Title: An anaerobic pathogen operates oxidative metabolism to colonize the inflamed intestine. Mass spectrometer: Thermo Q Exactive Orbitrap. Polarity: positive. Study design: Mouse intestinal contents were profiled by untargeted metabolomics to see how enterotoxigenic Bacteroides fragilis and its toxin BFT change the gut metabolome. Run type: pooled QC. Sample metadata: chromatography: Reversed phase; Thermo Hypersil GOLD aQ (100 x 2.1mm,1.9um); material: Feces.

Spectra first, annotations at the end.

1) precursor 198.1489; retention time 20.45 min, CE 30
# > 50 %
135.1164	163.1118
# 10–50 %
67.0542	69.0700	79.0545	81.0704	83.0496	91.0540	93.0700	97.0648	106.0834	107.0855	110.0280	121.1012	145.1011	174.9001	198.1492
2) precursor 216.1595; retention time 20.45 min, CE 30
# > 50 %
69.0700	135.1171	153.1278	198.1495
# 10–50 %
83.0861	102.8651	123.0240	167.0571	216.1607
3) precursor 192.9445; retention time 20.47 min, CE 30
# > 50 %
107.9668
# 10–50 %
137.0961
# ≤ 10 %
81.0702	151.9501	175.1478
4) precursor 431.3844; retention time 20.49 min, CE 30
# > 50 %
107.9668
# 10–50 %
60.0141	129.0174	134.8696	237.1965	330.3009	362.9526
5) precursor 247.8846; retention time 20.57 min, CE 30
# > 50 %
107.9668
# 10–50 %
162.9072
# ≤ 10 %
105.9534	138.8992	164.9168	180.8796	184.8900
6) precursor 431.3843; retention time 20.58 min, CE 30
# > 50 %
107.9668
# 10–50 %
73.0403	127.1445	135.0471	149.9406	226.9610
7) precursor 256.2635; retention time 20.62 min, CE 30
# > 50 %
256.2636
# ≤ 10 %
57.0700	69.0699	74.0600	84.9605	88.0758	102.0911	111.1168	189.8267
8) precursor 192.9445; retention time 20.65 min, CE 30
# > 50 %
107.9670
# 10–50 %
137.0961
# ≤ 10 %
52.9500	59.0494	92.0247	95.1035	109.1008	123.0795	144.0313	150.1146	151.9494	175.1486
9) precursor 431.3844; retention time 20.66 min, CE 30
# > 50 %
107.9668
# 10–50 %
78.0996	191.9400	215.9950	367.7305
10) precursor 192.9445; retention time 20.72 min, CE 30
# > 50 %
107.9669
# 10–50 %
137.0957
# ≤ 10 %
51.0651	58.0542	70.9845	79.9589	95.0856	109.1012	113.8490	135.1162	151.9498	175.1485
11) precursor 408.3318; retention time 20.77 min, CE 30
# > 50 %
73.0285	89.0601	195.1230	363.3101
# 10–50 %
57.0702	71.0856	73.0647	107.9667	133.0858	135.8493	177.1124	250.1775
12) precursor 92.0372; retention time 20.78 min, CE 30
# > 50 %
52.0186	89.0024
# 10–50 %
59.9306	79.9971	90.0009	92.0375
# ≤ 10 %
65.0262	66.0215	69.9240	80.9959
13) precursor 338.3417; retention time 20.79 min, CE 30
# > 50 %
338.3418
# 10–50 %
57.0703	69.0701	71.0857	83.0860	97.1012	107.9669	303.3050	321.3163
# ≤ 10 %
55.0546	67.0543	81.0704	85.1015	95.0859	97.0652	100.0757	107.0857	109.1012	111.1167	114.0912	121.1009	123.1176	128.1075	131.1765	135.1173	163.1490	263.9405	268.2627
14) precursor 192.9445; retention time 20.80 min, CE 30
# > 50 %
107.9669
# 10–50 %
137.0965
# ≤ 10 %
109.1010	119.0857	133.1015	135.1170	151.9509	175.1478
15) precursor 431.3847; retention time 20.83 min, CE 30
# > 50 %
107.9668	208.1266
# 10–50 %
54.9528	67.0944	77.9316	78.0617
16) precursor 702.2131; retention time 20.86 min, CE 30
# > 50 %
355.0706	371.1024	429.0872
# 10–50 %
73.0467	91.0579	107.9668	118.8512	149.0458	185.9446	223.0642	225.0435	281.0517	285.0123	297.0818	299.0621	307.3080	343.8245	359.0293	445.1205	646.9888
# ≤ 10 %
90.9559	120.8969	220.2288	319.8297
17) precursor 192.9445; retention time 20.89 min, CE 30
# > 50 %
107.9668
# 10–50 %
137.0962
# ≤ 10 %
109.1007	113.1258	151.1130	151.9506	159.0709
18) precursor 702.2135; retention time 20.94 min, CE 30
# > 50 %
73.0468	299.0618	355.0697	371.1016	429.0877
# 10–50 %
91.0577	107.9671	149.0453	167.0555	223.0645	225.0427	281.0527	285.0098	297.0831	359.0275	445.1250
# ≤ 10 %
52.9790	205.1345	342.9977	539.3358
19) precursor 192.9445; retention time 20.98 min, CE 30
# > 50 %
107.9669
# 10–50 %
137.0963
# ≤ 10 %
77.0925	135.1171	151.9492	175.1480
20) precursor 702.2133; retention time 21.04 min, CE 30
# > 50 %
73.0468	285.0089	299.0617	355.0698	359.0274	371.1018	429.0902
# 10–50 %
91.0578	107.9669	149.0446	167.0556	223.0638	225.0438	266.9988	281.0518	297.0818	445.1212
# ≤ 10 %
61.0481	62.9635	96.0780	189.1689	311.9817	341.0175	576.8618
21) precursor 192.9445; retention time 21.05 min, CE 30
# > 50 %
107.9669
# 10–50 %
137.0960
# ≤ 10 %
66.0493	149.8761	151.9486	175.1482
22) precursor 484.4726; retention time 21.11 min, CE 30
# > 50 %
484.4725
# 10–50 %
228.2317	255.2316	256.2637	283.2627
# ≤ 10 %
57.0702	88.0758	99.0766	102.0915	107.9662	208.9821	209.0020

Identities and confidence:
1 (198.1489): Ion formula C11H20NO2+; adduct and structure open. Estimated probability 1.00.
Peaks:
- 198.1492 C11H20NO2+ (precursor)
- 163.1118 C11H15O+ (H2O + NH3 lost)
- 145.1011 C11H13+ (2 H2O + NH3 lost)
- 135.1164 C10H15+ (CH5NO2 lost)
- 121.1012 C9H13+ (C2H7NO2 lost)
- 107.0855 C8H11+ (C3H9NO2 lost)
- 97.0648 C6H9O+
- 93.0700 C7H9+
- 91.0540 C7H7+
- 83.0496 C5H7O+
- 81.0704 C6H9+
- 79.0545 C6H7+
- 69.0700 C5H9+
- 67.0542 C5H7+
2 (216.1595): Ion formula C11H22NO3+; adduct and structure open.
Peaks:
- 216.1607 C11H22NO3+ (precursor)
- 198.1495 C11H20NO2+ (H2O lost)
- 153.1278 C10H17O+ (CH5NO2 lost)
- 135.1171 C10H15+ (CH7NO3 lost)
- 83.0861 C6H11+
- 69.0700 C5H9+
3 (192.9445): Not annotated.
4 (431.3844): Not annotated.
5 (247.8846): Not annotated.
6 (431.3843): Unassigned.
7 (256.2635): Ion formula C16H34NO+; adduct and structure open. Likely class: Fatty Acyls. Estimated probability 1.00.
Peaks:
- 256.2636 C16H34NO+ (precursor)
- 111.1168 C8H15+
- 102.0911 C5H12NO+
- 88.0758 C4H10NO+
- 74.0600 C3H8NO+
- 69.0699 C5H9+
- 57.0700 C4H9+
8 (192.9445): Unassigned.
9 (431.3844): No annotation.
10 (192.9445): Unknown.
11 (408.3318): Ion formula C21H46NO6+; adduct and structure open. Likely class: Carboxylic acids and derivatives.
Peaks:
- 363.3101 C20H43O5+ (CH3NO lost)
- 195.1230 C8H19O5+
- 73.0647 C4H9O+
- 73.0285 C3H5O2+
- 71.0856 C5H11+
- 57.0702 C4H9+
12 (92.0372): Unknown.
13 (338.3417): [M+H]+ of FA 22:1 amide, C22H43NO.
Peaks:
- 338.3418 C22H44NO+ (precursor)
- 321.3163 C22H41O+ (NH3 lost)
- 303.3050 C22H39+ (H2O + NH3 lost)
- 163.1490 C12H19+
- 135.1173 C10H15+
- 128.1075 C7H14NO+
- 123.1176 C9H15+
- 121.1009 C9H13+
- 114.0912 C6H12NO+
- 111.1167 C8H15+
- 109.1012 C8H13+
- 107.0857 C8H11+
- 100.0757 C5H10NO+
- 97.1012 C7H13+
- 97.0652 C6H9O+
- 95.0859 C7H11+
- 85.1015 C6H13+
- 83.0860 C6H11+
- 81.0704 C6H9+
- 71.0857 C5H11+
- 69.0701 C5H9+
- 67.0543 C5H7+
- 57.0703 C4H9+
- 55.0546 C4H7+
14 (192.9445): Not annotated.
15 (431.3847): Unknown.
16 (702.2131): Not annotated.
17 (192.9445): No annotation.
18 (702.2135): No annotation.
19 (192.9445): Unknown.
20 (702.2133): No annotation.
21 (192.9445): No confident match or formula.
22 (484.4726): Best ion formula, uncertain: C30H62NO3+.
Peaks:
- 484.4725 C30H62NO3+ (precursor)
- 283.2627 C18H35O2+
- 256.2637 C16H34NO+
- 255.2316 C16H31O2+
- 228.2317 C14H30NO+
- 102.0915 C5H12NO+
- 88.0758 C4H10NO+
- 57.0702 C4H9+
